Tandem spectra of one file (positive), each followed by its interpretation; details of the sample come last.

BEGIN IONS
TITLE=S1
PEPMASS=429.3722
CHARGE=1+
85.1013 6 C6H13+
149.0961 8 C10H13O+
163.1116 21 C11H15O+
165.0910 100 C10H13O2+
175.1116 8 C12H15O+
177.0909 9 C11H13O2+
191.1067 12 C12H15O2+
205.1223 11 C13H17O2+
219.1379 7 C14H19O2+
429.3723 58 C29H49O2+ precursor
END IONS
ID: Ion formula C29H49O2+; adduct and structure open. Class: Prenol lipids. Estimated probability 0.99. tR 489 s.

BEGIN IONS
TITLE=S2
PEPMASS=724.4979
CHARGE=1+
107.0854 26 C8H11+
109.1011 21 C8H13+
125.0596 35 C7H9O2+
125.0960 21 C8H13O+
143.0702 100 C7H11O3+
163.0752 39 C10H11O2+
183.1014 33 C10H15O3+
199.0963 30 C10H15O4+
353.2319 37 C20H33O5+
355.2480 22 C20H35O5+
END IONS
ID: Ion formula C40H70NO10+; adduct and structure open. Estimated probability 0.99. tR 437 s.

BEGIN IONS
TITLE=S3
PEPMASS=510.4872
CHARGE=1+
82.0653 7 C5H8N+
95.0857 3
224.2371 8 C15H30N+
236.2372 95 C16H30N+
252.2687 10 C17H34N+
254.2474 9 C16H32NO+
264.2683 100 C18H34N+
282.2787 10 C18H36NO+
474.4685 3
492.4773 13 C32H62NO2+ loss of H2O
END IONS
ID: Lipid: Cer 32:1;O2 (C32H63NO3, [M+H]+). tR 481 s.

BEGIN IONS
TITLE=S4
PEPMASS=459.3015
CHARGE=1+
95.0491 3
235.0517 54 C12H12O3P+
291.1139 60 C16H20O3P+ loss of C12H24
347.1770 100 C20H28O3P+ loss of C8H16
403.2393 19 C24H36O3P+ loss of C4H8
END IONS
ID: C28H44O3P+; most likely C28H43O3P as [M+H]+. No structure assigned. Class: Benzene and substituted derivatives. Estimated probability 0.90. tR 442 s.
Chance of each structure for C28H43O3P [M+H]+: bis(2,4-ditert-butylphenyl) hydrogen phosphite, CC(C)(C)c1ccc(OP(O)Oc2ccc(C(C)(C)C)cc2C(C)(C)C)c(C(C)(C)C)c1: 49% | bis(3,5-ditert-butylphenyl) hydrogen phosphite, CC(C)(C)c1cc(OP(O)Oc2cc(C(C)(C)C)cc(C(C)(C)C)c2)cc(C(C)(C)C)c1: 3% | bis(3,4-ditert-butylphenyl) hydrogen phosphite, CC(C)(C)c1ccc(OP(O)Oc2ccc(C(C)(C)C)c(C(C)(C)C)c2)cc1C(C)(C)C: 3% | something else: 45%

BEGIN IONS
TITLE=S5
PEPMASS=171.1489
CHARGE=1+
83.0857 10 C6H11+ loss of C3H8N2O
89.0709 66 C3H9N2O+ loss of C6H10
171.1491 100 C9H19N2O+ precursor
END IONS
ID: C9H19N2O+; most likely C9H18N2O as [M+H]+. No structure assigned. Estimated probability 0.92. tR 446 s.

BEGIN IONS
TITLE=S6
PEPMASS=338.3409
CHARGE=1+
81.0700 26 C6H9+
83.0856 51 C6H11+
95.0854 36 C7H11+
97.1011 49 C7H13+
111.1167 26 C8H15+
121.1010 24 C9H13+
135.1166 28 C10H15+
303.3038 36 C22H39+ loss of H2O + NH3
321.3147 41 C22H41O+ loss of NH3
338.3412 100 C22H44NO+ precursor
END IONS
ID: C22H44NO+; most likely C22H43NO as [M+H]+. No structure assigned. Class: Fatty Acyls. Estimated probability 0.96. tR 439 s.

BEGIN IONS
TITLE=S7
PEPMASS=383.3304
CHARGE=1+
81.0700 11 C6H9+
95.0855 12 C7H11+
107.0854 5 C8H11+
109.1014 6 C8H13+
135.1168 8 C10H15+
161.0959 7 C11H13O+
163.1482 8 C12H19+
175.1116 6 C12H15O+
247.2421 15 C18H31+ loss of C9H12O
383.3307 100 C27H43O+ precursor
END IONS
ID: C27H43O+; most likely C27H42O as [M+H]+. No structure assigned. Class: Steroids and steroid derivatives. Estimated probability 0.81. tR 474 s.
Chance of each structure for C27H42O [M+H]+: 3,5-cholestadien-7-one, CC(C)CCCC(C)C1CCC2C3C(=O)C=C4C=CCCC4(C)C3CCC12C: 20% | CC(C)CCCC(C)C1CCC2C3=CC=C4CC(=O)CCC4(C)C3CCC21C: 18% | something else: 62%

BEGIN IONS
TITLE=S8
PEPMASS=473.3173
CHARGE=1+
130.0646 3
200.9520 4
249.0673 22 C13H14O3P+
305.1294 43 C17H22O3P+ loss of C12H24
361.1925 100 C21H30O3P+ loss of C8H16
417.2549 44 C25H38O3P+ loss of C4H8
473.3192 8 C29H46O3P+ precursor
END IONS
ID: C29H46O3P+; most likely C29H45O3P as [M+H]+. No structure assigned. Class: Benzene and substituted derivatives. Estimated probability 0.92. tR 440 s.
Chance of each structure for C29H45O3P [M+H]+: CC(C)(C)c1ccc(OP(C)(=O)Oc2ccc(C(C)(C)C)cc2C(C)(C)C)c(C(C)(C)C)c1: 25% | bis(2,4-ditert-butylphenyl) methyl phosphite, COP(Oc1ccc(C(C)(C)C)cc1C(C)(C)C)Oc1ccc(C(C)(C)C)cc1C(C)(C)C: 14% | Cc1cc(C(C)(C)C)c(OP(O)Oc2ccc(C(C)(C)C)cc2C(C)(C)C)c(C(C)(C)C)c1: 11% | something else: 50%

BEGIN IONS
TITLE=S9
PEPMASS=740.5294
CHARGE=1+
95.0854 35 C7H11+
121.1010 37 C9H13+
125.0596 26 C7H9O2+
143.0701 89 C7H11O3+
183.1014 100 C10H15O3+
337.2369 35 C20H33O4+
351.2523 25 C21H35O4+
355.2478 45 C20H35O5+
369.2633 35 C21H37O5+
723.5037 45 C41H71O10+ loss of NH3
END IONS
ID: C41H74NO10+; most likely C41H70O10 as [M+NH4]+. No structure assigned. Estimated probability 0.99. tR 469 s.

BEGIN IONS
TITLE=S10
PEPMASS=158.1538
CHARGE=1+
81.0824 1
90.9766 1
100.0757 1 C5H10NO+ loss of C4H10
102.0913 21 C5H12NO+ loss of C4H8
123.1169 1 C9H15+ loss of H2O + NH3
158.1539 100 C9H20NO+ precursor
END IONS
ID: C9H20NO+; most likely C9H19NO as [M+H]+. No structure assigned. Estimated probability 0.91. tR 446 s.

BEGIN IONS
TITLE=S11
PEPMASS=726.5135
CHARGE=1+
95.0855 31 C7H11+
107.0854 36 C8H11+
109.1012 31 C8H13+
125.0597 32 C7H9O2+
125.0961 30 C8H13O+
143.0702 99 C7H11O3+
183.1016 100 C10H15O3+
337.2368 46 C20H33O4+
355.2479 49 C20H35O5+
709.4881 42 C40H69O10+ loss of NH3
END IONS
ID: C40H72NO10+; most likely C40H68O10 as [M+NH4]+. No structure assigned. Estimated probability 0.97. tR 448 s.

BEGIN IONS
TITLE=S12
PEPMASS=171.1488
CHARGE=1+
83.0858 10 C6H11+ loss of C3H8N2O
89.0709 72 C3H9N2O+ loss of C6H10
171.1491 100 C9H19N2O+ precursor
END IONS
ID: C9H19N2O+; most likely C9H18N2O as [M+H]+. No structure assigned. Estimated probability 0.93. tR 537 s.

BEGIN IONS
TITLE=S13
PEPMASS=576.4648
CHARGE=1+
85.1012 15 C6H13+
97.1012 9 C7H13+
105.0004 100 C3H5O2S+
111.1169 10 C8H15+
123.0109 7 C3H7O3S+
236.2371 9 C16H30N+
264.2679 17 C18H34N+
291.1983 6 C15H31O3S+
345.2089 15
531.4064 13 C30H59O5S+ loss of C2H7N
END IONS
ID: Ion formula C32H66NO5S+; adduct and structure open. Class: Carboxylic acids and derivatives. Estimated probability 0.96. tR 470 s.

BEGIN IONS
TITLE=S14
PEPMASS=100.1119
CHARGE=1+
83.0605 2
83.0855 26 C6H11+ loss of NH3
100.1120 100 C6H14N+ precursor
END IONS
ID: Ion formula C6H14N+; adduct and structure open. Estimated probability 1.00. tR 488 s.

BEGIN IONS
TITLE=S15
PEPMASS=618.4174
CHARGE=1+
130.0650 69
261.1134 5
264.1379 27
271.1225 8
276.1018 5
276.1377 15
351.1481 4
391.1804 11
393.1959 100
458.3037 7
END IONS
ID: Not annotated. tR 447 s.

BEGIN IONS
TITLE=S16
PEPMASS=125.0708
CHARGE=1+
83.0604 2 C4H7N2+ loss of C2H2O
84.0444 25 C4H6NO+ loss of C2H3N
97.0760 1
107.0601 2 C6H7N2+ loss of H2O
125.0709 100 C6H9N2O+ precursor
END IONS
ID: Ion formula C6H9N2O+; adduct and structure open. Estimated probability 1.00. tR 435 s.

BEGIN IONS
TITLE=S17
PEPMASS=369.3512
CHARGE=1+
81.0700 22 C6H9+
95.0855 24 C7H11+
109.1012 30 C8H13+
133.1012 13 C10H13+
135.1167 29 C10H15+
147.1167 55 C11H15+
149.1326 15 C11H17+
161.1324 41 C12H17+
175.1484 19 C13H19+ loss of C14H26
369.3515 100 C27H45+ precursor
END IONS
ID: Ion formula C27H45+; adduct and structure open. Class: Steroids and steroid derivatives. Estimated probability 1.00. tR 495 s.

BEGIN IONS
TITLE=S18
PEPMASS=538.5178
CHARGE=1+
252.2681 9 C17H34N+
264.2683 100 C18H34N+
281.2949 6
282.2770 26
283.2821 15
299.3058 2
300.3085 5
520.5082 7 C34H66NO2+ loss of H2O
END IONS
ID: Fragments are those of a ceramide. Mass fits Cer 18:1;O2/16:0, C34H67NO3, as [M+H]+. tR 514 s.

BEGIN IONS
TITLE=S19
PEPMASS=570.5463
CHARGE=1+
81.0700 10 C6H9+
95.0855 12 C7H11+
109.1011 7 C8H13+
264.2682 36 C18H34N+
266.2839 25 C18H36N+
268.2627 8 C17H34NO+
284.2942 39 C18H38NO+
534.5239 24 C35H68NO2+ loss of 2 H2O
552.5342 100 C35H70NO3+ loss of H2O
570.5430 13 C35H72NO4+ precursor
END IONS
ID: C35H72NO4+; most likely C35H71NO4 as [M+H]+. No structure assigned. Estimated probability 0.98. tR 501 s.

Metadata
Sample origin: Homo sapiens
Instrument: Q Exactive
Preparation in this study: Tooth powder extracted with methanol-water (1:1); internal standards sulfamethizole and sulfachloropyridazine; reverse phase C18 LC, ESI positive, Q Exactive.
Clinical group: no disease reported
Extract: methanol-water (1:1)
Method: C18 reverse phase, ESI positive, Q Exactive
Material: tooth powder
Dataset: phase2 1000 teeth
MassIVE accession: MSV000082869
